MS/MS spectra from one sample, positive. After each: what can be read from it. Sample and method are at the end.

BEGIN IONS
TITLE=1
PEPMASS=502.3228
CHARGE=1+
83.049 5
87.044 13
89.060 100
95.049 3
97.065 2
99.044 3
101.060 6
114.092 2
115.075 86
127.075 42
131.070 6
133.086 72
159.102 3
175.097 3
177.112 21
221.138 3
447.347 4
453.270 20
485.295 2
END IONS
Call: Assigned ions: 453.270 C21H41O10+, 177.112 C8H17O4+, 133.086 C6H13O3+, 127.075 C7H11O2+, 115.075 C6H11O2+, 89.060 C4H9O2+. Ion C22H48NO11+, likely [M+NH4]+ of C22H44O11; structure open. Confidence 0.98. Retention time: 362 s.

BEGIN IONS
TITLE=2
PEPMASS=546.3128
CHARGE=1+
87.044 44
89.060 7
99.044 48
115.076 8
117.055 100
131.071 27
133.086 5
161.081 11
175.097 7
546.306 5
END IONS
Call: Main product ions: 117.055 C5H9O3+, 99.044 C5H7O2+, 87.044 C4H7O2+. Ion C23H48NO13+, likely [M+NH4]+ of C23H44O13; structure open. Confidence 0.99. Retention time: 357 s.
Ranked candidates for C23H44O13 [M+NH4]+: COC(=O)CCOCCOCCOCCOCCOCCOCCOCCOCCOCCC(=O)O (18%) | COC(=O)CCOCCOCCOCCOCCOCCOCCOCCOCCOCC(=O)OC (6%) | something else (76%)

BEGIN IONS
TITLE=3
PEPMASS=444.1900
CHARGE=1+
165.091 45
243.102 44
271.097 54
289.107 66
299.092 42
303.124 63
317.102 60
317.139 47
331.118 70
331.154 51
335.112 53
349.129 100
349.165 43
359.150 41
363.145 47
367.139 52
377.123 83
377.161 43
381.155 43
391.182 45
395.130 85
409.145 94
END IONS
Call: Unassigned. Retention time: 357 s.

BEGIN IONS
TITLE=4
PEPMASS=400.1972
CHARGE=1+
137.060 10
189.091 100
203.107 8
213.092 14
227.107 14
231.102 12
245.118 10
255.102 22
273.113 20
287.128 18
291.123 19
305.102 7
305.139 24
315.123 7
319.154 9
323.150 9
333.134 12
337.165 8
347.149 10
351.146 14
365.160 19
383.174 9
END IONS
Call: Ion C19H30NO8+, likely [M+NH4]+ of C19H26O8; structure open. Confidence 0.96. Retention time: 359 s.

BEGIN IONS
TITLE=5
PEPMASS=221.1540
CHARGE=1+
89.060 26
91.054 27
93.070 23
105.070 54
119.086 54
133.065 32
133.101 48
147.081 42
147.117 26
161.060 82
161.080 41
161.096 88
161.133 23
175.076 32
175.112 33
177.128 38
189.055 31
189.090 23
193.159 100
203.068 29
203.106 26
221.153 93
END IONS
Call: Peaks explained: 193.159 C13H21O+, 161.096 C11H13O+, 119.086 C9H11+. Composition C14H21O2+; not identified further. Confidence 1.00. Retention time: 362 s.

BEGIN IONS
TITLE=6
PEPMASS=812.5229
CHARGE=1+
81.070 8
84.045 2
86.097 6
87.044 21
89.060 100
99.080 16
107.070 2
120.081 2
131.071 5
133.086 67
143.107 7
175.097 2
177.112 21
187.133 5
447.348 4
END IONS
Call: Ion C36H78NO18+, likely [M+NH4]+ of C36H74O18; structure open. Confidence 0.91. Retention time: 354 s.
Ranked candidates for C36H74O18 [M+NH4]+: CCC(COCCOCCOCCOCCOCCO)(COCCOCCOCCOCCOCCO)COCCOCCOCCOCCOCCO (30%) | CCC(COCCOCCOCCOCCO)(COCCOCCOCCOCCO)COCCOCCOCCOCCOCCOCCOCCO (in silico) (5%) | CCC(CO)(COCCOCCOCCOCCOCCOCCOCCO)COCCOCCOCCOCCOCCOCCOCCOCCO (in silico) (4%) | something else (61%)

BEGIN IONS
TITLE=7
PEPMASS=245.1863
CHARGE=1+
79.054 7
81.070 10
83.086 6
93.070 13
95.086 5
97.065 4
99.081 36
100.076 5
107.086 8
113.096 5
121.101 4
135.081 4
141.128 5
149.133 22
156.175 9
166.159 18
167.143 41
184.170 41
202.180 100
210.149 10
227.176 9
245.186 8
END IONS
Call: Ion C12H25N2O3+, likely [M+H]+ of C12H24N2O3; structure open. Confidence 0.88. Retention time: 365 s.
Ranked candidates for C12H24N2O3 [M+H]+: 11-(carbamoylamino)undecanoic acid, NC(=O)NCCCCCCCCCCC(=O)O (19%) | something else (81%)

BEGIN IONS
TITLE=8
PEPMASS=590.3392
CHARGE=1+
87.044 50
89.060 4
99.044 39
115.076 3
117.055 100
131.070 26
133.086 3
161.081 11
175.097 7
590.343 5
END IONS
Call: Ion C25H52NO14+, likely [M+NH4]+ of C25H48O14; structure open. Confidence 0.97. Retention time: 364 s.
Ranked candidates for C25H48O14 [M+NH4]+: COC(=O)CCOCCOCCOCCOCCOCCOCCOCCOCCOCCOCCC(=O)O (26%) | CC(=O)OCCOCCOCCOCCOCCOCCOCCOCCOCCOCCOCCC(=O)O (5%) | COC(=O)CCOCCOCCOCCOCCOCCOCCOCCOCCOCCOCC(=O)OC (3%) | something else (66%)

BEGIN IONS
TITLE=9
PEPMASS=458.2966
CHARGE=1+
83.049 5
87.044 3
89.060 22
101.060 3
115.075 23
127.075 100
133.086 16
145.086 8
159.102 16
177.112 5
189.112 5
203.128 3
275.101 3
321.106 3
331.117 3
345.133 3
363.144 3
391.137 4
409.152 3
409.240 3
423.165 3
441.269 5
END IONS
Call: Peaks explained: 127.075 C7H11O2+, 115.075 C6H11O2+, 89.060 C4H9O2+. Ion C20H44NO10+, likely [M+NH4]+ of C20H40O10; structure open. Confidence 0.94. Retention time: 363 s.

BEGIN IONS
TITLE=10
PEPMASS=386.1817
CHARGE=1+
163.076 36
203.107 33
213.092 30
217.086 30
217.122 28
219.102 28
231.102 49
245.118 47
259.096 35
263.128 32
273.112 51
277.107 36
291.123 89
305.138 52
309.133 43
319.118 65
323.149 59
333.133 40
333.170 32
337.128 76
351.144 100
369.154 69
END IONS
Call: Fragment formulas: 351.144 C18H23O7+, 337.128 C17H21O7+, 291.123 C16H19O5+. Composition C18H28NO8+; not identified further. Confidence 1.00. Retention time: 355 s.

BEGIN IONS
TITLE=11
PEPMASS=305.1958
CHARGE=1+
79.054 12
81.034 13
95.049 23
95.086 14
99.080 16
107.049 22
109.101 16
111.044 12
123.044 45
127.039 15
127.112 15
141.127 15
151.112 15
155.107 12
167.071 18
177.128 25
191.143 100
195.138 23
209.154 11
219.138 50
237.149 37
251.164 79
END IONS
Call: Ion C15H29O6+, likely [M+H]+ of C15H28O6; structure open. Confidence 0.96. Retention time: 356 s.

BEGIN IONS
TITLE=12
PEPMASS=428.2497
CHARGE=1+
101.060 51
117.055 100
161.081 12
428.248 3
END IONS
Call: Assigned ions: 117.055 C5H9O3+, 101.060 C5H9O2+. Ion C18H38NO10+, likely [M+NH4]+ of C18H34O10; structure open. Confidence 0.94. Retention time: 358 s.
Ranked candidates for C18H34O10 [M+NH4]+: COC(=O)COCCOCCOCCOCCOCCOCCOCC(C)=O (in silico) (7%) | CCOC(=O)CCOCCOCCOCCOCCOCCOCC(=O)OC (6%) | something else (87%)

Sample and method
Source given for the study: environmental samples
Mass spectrometer: Q Exactive
Study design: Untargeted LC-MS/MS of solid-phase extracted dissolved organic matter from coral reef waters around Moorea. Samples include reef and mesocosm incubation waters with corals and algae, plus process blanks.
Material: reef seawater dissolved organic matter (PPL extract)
Setting: coral reef, Moorea
Extract: solid-phase extraction (PPL)
Dataset: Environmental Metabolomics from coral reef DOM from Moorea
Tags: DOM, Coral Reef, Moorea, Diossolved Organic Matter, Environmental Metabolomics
